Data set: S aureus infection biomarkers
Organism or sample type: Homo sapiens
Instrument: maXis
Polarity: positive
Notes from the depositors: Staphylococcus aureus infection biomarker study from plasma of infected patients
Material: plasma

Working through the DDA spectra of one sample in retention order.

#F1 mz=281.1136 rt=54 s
very strong [above 60% of base peak]:
120.0799 [C8H10N+]
medium [5-25%]:
91.0546 [C7H7+] 103.0530 [C8H7+] 121.0842 130.0672 144.0847 147.0919 [C9H11N2+] 154.0631 [C11H8N+] 157.0621 173.0780 175.0854 [C10H11N2O+] 182.0598 [C12H8NO+ loss of CH9NO4] 188.0686 [C11H10NO2+ loss of C2H7NO3] 200.0737 201.0766 [C9H13O5+ loss of C4H4N2]
weak [below 5%]:
118.0626 146.0637 206.8870 218.0785 [C12H12NO3+ loss of CH5NO2]
Asp-Phe, NC(CC(=O)O)C(=O)NC(Cc1ccccc1)C(=O)O or a close isomer (C13H16N2O5, [M+H]+). Class: Carboxylic acids and derivatives. Estimated probability 0.95.
Structure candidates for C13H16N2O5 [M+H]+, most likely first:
- Asp-Phe, NC(CC(=O)O)C(=O)NC(Cc1ccccc1)C(=O)O (95%)
- none of these (5%)

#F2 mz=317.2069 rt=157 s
very strong [above 60% of base peak]:
84.0804 [C5H10N+]
strong [25-60%]:
130.0845 [C6H12NO2+]
medium [5-25%]:
85.0866 97.1014 107.0858 129.0995 147.1118 [C6H15N2O2+] 189.1102 236.1644 237.1740 253.1949 254.1746 [C14H24NO3+ loss of CH5NO2]
weak [below 5%]:
102.0922 [C5H12NO+] 112.0739 [C6H10NO+] 124.1148 125.0977 135.0725 153.0890 [C9H13O2+] 159.1178 170.1165 231.0904
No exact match. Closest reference: Lys-C8:0, CCCCCCCC(=O)NC(CCCCN)C(=O)O ([M+H]+ 273.2173), shifted by +43.9898 (+CO2). 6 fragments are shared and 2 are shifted. So [M+H]+ of C15H28N2O5. Most simply a carboxyl group added, position undetermined. The formula is firmer than the structure.

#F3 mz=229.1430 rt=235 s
very strong [above 60% of base peak]:
97.1006 [C7H13+] 107.0852 [C8H11+] 125.0958 [C8H13O+]
strong [25-60%]:
79.0532 [C6H7+] 229.1413 [C12H21O4+ precursor]
medium [5-25%]:
81.0705 [C6H9+] 83.0476 [C5H7O+] 83.0848 [C6H11+] 91.0524 [C7H7+] 93.0681 [C7H9+] 95.0859 [C7H11+] 101.0592 [C5H9O2+] 105.0677 [C8H9+] 108.0896 109.0653 [C7H9O+] 109.1027 123.0803 [C8H11O+] 125.0744 135.0781 [C9H11O+ loss of C3H10O3] 153.0897 [C9H13O2+ loss of C3H8O2] 171.1022 [C9H15O3+ loss of C3H6O] 189.1099 [C9H17O4+ loss of C3H4]
Composition C12H21O4+; not identified further. This ion alone may not settle the call. Estimated probability 0.97.

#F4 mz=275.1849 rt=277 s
very strong [above 60% of base peak]:
97.1004 [C7H13+] 125.0953 [C8H13O+]
strong [25-60%]:
107.0848 [C8H11+] 189.1120 [C9H17O4+ loss of C5H10O]
medium [5-25%]:
83.0842 [C6H11+] 93.0699 [C7H9+] 98.1041 111.0795 [C7H11O+] 126.0991 135.0801 [C9H11O+] 171.1011 [C9H15O3+] 221.1529 [C14H21O2+ loss of 3 H2O] 257.1738 [C14H25O4+ loss of H2O]
weak [below 5%]:
79.0537 105.0694 108.0873 109.0653 117.0687 143.1070 [C8H15O2+] 153.0893 190.1159 239.1640
C14H27O5+; most likely C14H26O5 as [M+H]+. No structure assigned. Estimated probability 0.95.
Structure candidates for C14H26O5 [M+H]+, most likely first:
- neopentyl glycol azelate, CC(C)(CO)COC(=O)CCCCCCCC(=O)O (30%)
- 9-(5-hydroxypentoxy)-9-oxononanoic acid, O=C(O)CCCCCCCC(=O)OCCCCCO (9%)
- none of these (61%)

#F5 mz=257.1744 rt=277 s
very strong [above 60% of base peak]:
97.1009 [C7H13+] 107.0852 [C8H11+] 125.0967 [C8H13O+]
medium [5-25%]:
79.0529 [C6H7+] 81.0709 [C6H9+] 83.0861 [C6H11+] 91.0551 [C7H7+] 97.0644 [C6H9O+] 98.1041 101.0939 [C6H13O+] 105.0692 [C8H9+] 109.0606 111.0839 117.0686 [C9H9+] 135.0602 135.0791 [C9H11O+] 153.0909 [C9H13O2+] 171.0974 175.1463 [C13H19+ loss of CH6O4] 189.1119 [C9H17O4+ loss of C5H8] 221.1505 [C14H21O2+ loss of 2 H2O] 257.1729 [C14H25O4+ precursor]
Composition C14H25O4+; not identified further. Estimated probability 0.99.
Structure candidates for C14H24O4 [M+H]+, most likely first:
- 1,7-dioxacyclohexadecane-8,16-dione, O=C1CCCCCCCC(=O)OCCCCCO1 (26%)
- 3,3-dimethyl-1,5-dioxacyclotetradecane-6,14-dione, CC1(C)COC(=O)CCCCCCCC(=O)OC1 (23%)
- none of these (51%)

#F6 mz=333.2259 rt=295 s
very strong [above 60% of base peak]:
125.0940 [C8H13O+] 229.1418 [C12H21O4+]
strong [25-60%]:
97.1012 [C7H13+] 107.0837 [C8H11+] 171.1004 [C9H15O3+] 189.1105 [C9H17O4+] 257.1738 [C14H25O4+ loss of C3H8O2] 315.2173 [C17H31O5+ loss of H2O]
medium [5-25%]:
79.0513 81.0705 [C6H9+] 98.1058 101.0925 111.0776 135.0809 [C9H11O+] 153.0915 [C9H13O2+] 190.1176 193.1297 211.1310 221.1504 [C14H21O2+] 230.1455 239.1632 [C14H23O3+ loss of C3H10O3] 331.1976
C17H33O6+; most likely C17H32O6 as [M+H]+. No structure assigned. Estimated probability 0.94.

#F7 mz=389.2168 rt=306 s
very strong [above 60% of base peak]:
257.1754 [C14H25O4+]
strong [25-60%]:
125.0959 [C8H13O+] 189.1132 [C9H17O4+]
medium [5-25%]:
97.0999 [C7H13+] 107.0839 [C8H11+] 115.0372 [C5H7O3+] 171.1026 [C9H15O3+] 201.1132 [C10H17O4+] 221.1539 [C14H21O2+] 239.1649 [C14H23O3+] 258.1794
weak [below 5%]:
87.0436 143.1027 153.0906 190.1148 222.1581
C19H33O8+; most likely C19H32O8 as [M+H]+. No structure assigned. Class: Fatty Acyls. Estimated probability 0.96.
Structure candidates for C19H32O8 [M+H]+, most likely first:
- CC(C)(COC(=O)CCCCCCCC(=O)O)COC(=O)CCCC(=O)O (in silico) (17%)
- none of these (83%)

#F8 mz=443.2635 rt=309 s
very strong [above 60% of base peak]:
123.0803 [C8H11O+] 255.1581 [C14H23O4+] 257.1763 [C14H25O4+]
strong [25-60%]:
153.0899 [C9H13O2+] 171.1026 [C9H15O3+] 187.0990 189.1121 [C9H17O4+] 239.1644 [C14H23O3+]
medium [5-25%]:
81.0712 [C6H9+] 95.0847 [C7H11+] 97.0979 101.0209 107.0875 125.0931 141.0893 [C8H13O2+] 151.0743 [C9H11O2+] 169.0843 [C9H13O3+] 190.1190 221.1506 [C14H21O2+] 256.1595 263.0802 441.2088
Composition C23H39O8+; not identified further. Estimated probability 0.98.

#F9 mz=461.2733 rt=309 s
very strong [above 60% of base peak]:
123.0791 [C8H11O+] 255.1575 [C14H23O4+] 257.1729 [C14H25O4+]
strong [25-60%]:
125.0951 [C8H13O+] 151.0748 [C9H11O2+] 169.0845 [C9H13O3+] 171.1006 [C9H15O3+] 187.0948 [C9H15O4+] 189.1110 [C9H17O4+] 239.1638 [C14H23O3+]
medium [5-25%]:
95.0861 [C7H11+] 97.0989 [C7H13+] 105.0715 124.0825 141.0885 [C8H13O2+] 153.0903 [C9H13O2+] 188.0981 221.1532 [C14H21O2+] 256.1609 258.1785 273.1697 [C14H25O5+] 425.2544 [C23H37O7+ loss of 2 H2O]
C23H41O9+; most likely C23H40O9 as [M+H]+. No structure assigned. Estimated probability 0.92.

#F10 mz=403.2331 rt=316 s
very strong [above 60% of base peak]:
257.1746 [C14H25O4+]
strong [25-60%]:
125.0955 [C8H13O+] 189.1124 [C9H17O4+] 215.1288 [C11H19O4+]
medium [5-25%]:
97.1008 [C7H13+] 101.0598 [C5H9O2+] 111.0426 [C6H7O2+] 129.0529 [C6H9O3+] 153.0907 [C9H13O2+] 171.1014 [C9H15O3+] 221.1542 [C14H21O2+] 229.1438 [C12H21O4+] 239.1651 [C14H23O3+] 258.1779
weak [below 5%]:
107.0854 111.0811 135.0804 [C9H11O+] 143.1081 190.1152 197.1179 216.1323 385.2271
C20H35O8+; most likely C20H34O8 as [M+H]+. No structure assigned. Estimated probability 0.96.
Structure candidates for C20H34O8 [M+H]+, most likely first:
- CC(C)(COC(=O)CCCCCCCC(=O)O)COC(=O)CCCCC(=O)O (in silico) (18%)
- none of these (82%)

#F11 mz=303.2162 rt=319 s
very strong [above 60% of base peak]:
135.1160 [C10H15+]
strong [25-60%]:
153.1277 [C10H17O+]
medium [5-25%]:
93.0697 [C7H9+] 95.0815 97.0641 [C6H9O+] 107.0856 [C8H11+] 109.1007 [C8H13+] 111.0804 [C7H11O+] 111.1167 [C8H15+] 119.0857 [C9H11+] 136.1194 145.1002 [C11H13+] 163.1116 [C11H15O+] 199.1328 [C11H19O3+] 217.1433 [C11H21O4+ loss of C5H10O] 285.2068 [C16H29O4+ loss of H2O]
weak [below 5%]:
81.0708 [C6H9+] 108.0881 121.1025 [C9H13+] 154.1317 181.1184 249.1860
C16H31O5+; most likely C16H30O5 as [M+H]+. No structure assigned. Estimated probability 0.98.
Structure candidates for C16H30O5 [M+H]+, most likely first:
- CC(C)(CO)COC(=O)CCCCCCCCCC(=O)O (in silico) (17%)
- none of these (83%)

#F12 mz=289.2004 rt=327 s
very strong [above 60% of base peak]:
125.0952 [C8H13O+]
strong [25-60%]:
97.0995 [C7H13+] 107.0861 [C8H11+]
medium [5-25%]:
81.0708 [C6H9+] 83.0863 [C6H11+] 93.0697 [C7H9+] 95.0863 [C7H11+] 126.1015 135.0817 [C9H11O+] 153.0913 [C9H13O2+] 157.1207 [C9H17O2+] 171.1017 [C9H15O3+] 185.1140 203.1292 [C10H19O4+ loss of C5H10O]
weak [below 5%]:
91.0482 95.0498 [C6H7O+] 98.1071 111.0739 117.0700 [C9H9+] 155.1124 189.1102 [C9H17O4+] 190.1140
C15H29O5+; most likely C15H28O5 as [M+H]+. No structure assigned. Estimated probability 0.93.
Structure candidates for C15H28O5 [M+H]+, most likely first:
- COC(=O)CCCCCCCC(=O)OCC(C)(C)CO (in silico) (11%)
- none of these (89%)

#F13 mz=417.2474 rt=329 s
very strong [above 60% of base peak]:
229.1431 [C12H21O4+] 257.1741 [C14H25O4+]
strong [25-60%]:
125.0962 [C8H13O+] 143.0692 [C7H11O3+] 189.1130 [C9H17O4+]
medium [5-25%]:
97.1009 [C7H13+] 115.0742 [C6H11O2+] 125.0603 [C7H9O2+] 153.0920 [C9H13O2+] 161.0790 [C7H13O4+] 171.0995 [C9H15O3+] 211.1296 [C12H19O3+] 221.1540 [C14H21O2+] 230.1454 239.1632 [C14H23O3+] 258.1780 399.2378 [C21H35O7+ loss of H2O]
weak [below 5%]:
107.0842 126.1001 144.0727 147.1165 [C11H15+] 190.1176
C21H37O8+; most likely C21H36O8 as [M+H]+. No structure assigned. Estimated probability 0.94.
Structure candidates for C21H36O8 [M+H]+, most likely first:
- CC(C)(COC(=O)CCCCCCCC(=O)O)COC(=O)CCCCCC(=O)O (in silico) (18%)
- none of these (82%)

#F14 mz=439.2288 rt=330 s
very strong [above 60% of base peak]:
439.2294 [C21H36NaO8+ precursor]
strong [25-60%]:
211.0941 229.1428
medium [5-25%]:
125.0955 [C8H13O+] 189.1104 [C9H17O4+] 230.1470 251.1252
weak [below 5%]:
97.1004 [C7H13+] 153.0909 171.1023 [C9H15O3+] 193.1199 211.1326 [C12H19O3+] 212.1001 252.1275
C21H36NaO8+; most likely C21H36O8 as [M+Na]+. No structure assigned. Estimated probability 0.98.
Structure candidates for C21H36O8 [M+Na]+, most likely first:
- 9-[2-(8-carboxyoctanoyloxy)propoxy]-9-oxononanoic acid, CC(COC(=O)CCCCCCCC(=O)O)OC(=O)CCCCCCCC(=O)O (50%)
- O=C(O)CCCCCCCC(=O)OCCCOC(=O)CCCCCCCC(=O)O (in silico) (3%)
- none of these (47%)

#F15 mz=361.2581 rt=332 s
very strong [above 60% of base peak]:
125.0954 [C8H13O+] 189.1112 [C9H17O4+] 257.1729 [C14H25O4+]
strong [25-60%]:
97.1007 [C7H13+] 171.1010 [C9H15O3+] 239.1640
medium [5-25%]:
83.0855 [C6H11+] 107.0853 [C8H11+] 126.0987 135.0777 143.1077 [C8H15O2+] 153.0915 [C9H13O2+] 190.1175 221.1542 240.1651 258.1771 343.2477 [C19H35O5+ loss of H2O]
weak [below 5%]:
95.0832 105.0672 109.0620 109.1006 [C8H13+] 263.0822
C19H37O6+; most likely C19H36O6 as [M+H]+. No structure assigned. Estimated probability 0.95.
Structure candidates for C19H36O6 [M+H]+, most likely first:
- CC(C)(CO)COC(=O)CCCCCCCC(=O)OCC(C)(C)CO (in silico) (8%)
- bis(5-hydroxypentyl) nonanedioate, O=C(CCCCCCCC(=O)OCCCCCO)OCCCCCO (7%)
- none of these (85%)

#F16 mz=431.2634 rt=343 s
very strong [above 60% of base peak]:
243.1585 [C13H23O4+] 257.1740 [C14H25O4+]
strong [25-60%]:
119.0846 [C9H11+] 125.0958 [C8H13O+] 135.0795 [C9H11O+] 157.0856 [C8H13O3+] 175.0962 [C8H15O4+] 189.1124 [C9H17O4+] 239.1631 [C14H23O3+] 413.2536 [C22H37O7+ loss of H2O]
medium [5-25%]:
97.1005 [C7H13+] 107.0861 [C8H11+] 111.0800 [C7H11O+] 139.0752 [C8H11O2+] 153.0911 [C9H13O2+] 171.1015 [C9H15O3+] 207.1360 [C13H19O2+] 221.1514 [C14H21O2+] 225.1467 [C13H21O3+] 244.1620 258.1787 414.2590
C22H39O8+; most likely C22H38O8 as [M+H]+. No structure assigned. Estimated probability 0.98.
Structure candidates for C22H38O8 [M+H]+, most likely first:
- CC(C)(COC(=O)CCCCCCCC(=O)O)COC(=O)CCCCCCC(=O)O (in silico) (19%)
- none of these (81%)

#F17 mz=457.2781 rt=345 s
very strong [above 60% of base peak]:
125.0949 [C8H13O+] 229.1440 [C12H21O4+]
strong [25-60%]:
189.1123 [C9H17O4+] 211.1320 [C12H19O3+]
medium [5-25%]:
97.1009 [C7H13+] 107.0847 [C8H11+] 109.0993 [C8H13+] 117.0731 123.0803 [C8H11O+] 125.0598 [C7H9O2+] 135.0793 [C9H11O+] 143.0683 [C7H11O3+] 153.0888 [C9H13O2+] 171.0989 [C9H15O3+] 193.1226 [C12H17O2+] 212.1391 230.1456 239.1612 [C14H23O3+] 269.1703 399.2419 454.2551 457.2788 [C24H41O8+ precursor]
Composition C24H41O8+; not identified further. Estimated probability 0.94.

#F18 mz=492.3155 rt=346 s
very strong [above 60% of base peak]:
229.1428 [C12H21O4+]
strong [25-60%]:
189.1118 [C9H17O4+]
medium [5-25%]:
125.0951 [C8H13O+] 171.1001 [C9H15O3+] 193.1193 [C12H17O2+] 201.1100 [C10H17O4+] 211.1310 [C12H19O3+] 230.1443 243.1588 [C13H23O4+] 257.1751 [C14H25O4+] 271.1879 [C15H27O4+] 287.1843 [C15H27O5+] 399.2380 [C21H35O7+ loss of C3H11NO2] 457.2772 [C24H41O8+ loss of H2O + NH3]
weak [below 5%]:
97.1003 139.1128 153.0917 [C9H13O2+] 190.1144 258.1777 288.1860 315.2122 [C17H31O5+] 458.2792
C24H46NO9+; most likely C24H42O9 as [M+NH4]+. No structure assigned. Estimated probability 0.92.

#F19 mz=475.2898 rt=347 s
very strong [above 60% of base peak]:
229.1429 [C12H21O4+] 257.1753 [C14H25O4+]
strong [25-60%]:
125.0953 [C8H13O+] 189.1121 [C9H17O4+] 201.1115 [C10H17O4+]
medium [5-25%]:
87.0439 [C4H7O2+] 97.1004 [C7H13+] 115.0379 [C5H7O3+] 143.0707 [C7H11O3+] 153.0914 [C9H13O2+] 171.1014 [C9H15O3+] 190.1162 193.1207 [C12H17O2+] 211.1339 [C12H19O3+] 221.1549 [C14H21O2+] 230.1481 239.1638 [C14H23O3+] 258.1768 287.1864 [C15H27O5+] 315.2176 [C17H31O5+] 399.2340 [C21H35O7+ loss of C3H8O2] 457.2794 [C24H41O8+ loss of H2O]
Composition C24H43O9+; not identified further. This ion alone may not settle the call. Estimated probability 0.93.

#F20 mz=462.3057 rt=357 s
very strong [above 60% of base peak]:
257.1750 [C14H25O4+]
strong [25-60%]:
125.0954 [C8H13O+] 189.1120 [C9H17O4+] 427.2692 [C23H39O7+ loss of H2O + NH3]
medium [5-25%]:
97.1005 [C7H13+] 153.0901 [C9H13O2+] 171.1011 [C9H15O3+] 221.1534 [C14H21O2+] 239.1643 [C14H23O3+] 258.1780 428.2729
weak [below 5%]:
107.0848 [C8H11+] 126.0997 135.0798 143.1063 190.1154 240.1706 245.0690 313.1325 331.1416 409.2607
C23H44NO8+; most likely C23H40O8 as [M+NH4]+. No structure assigned. Estimated probability 0.99.
Structure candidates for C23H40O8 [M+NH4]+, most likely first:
- CC(C)(COC(=O)CCCCCCCC(=O)O)COC(=O)CCCCCCCC(=O)O (in silico) (14%)
- none of these (86%)
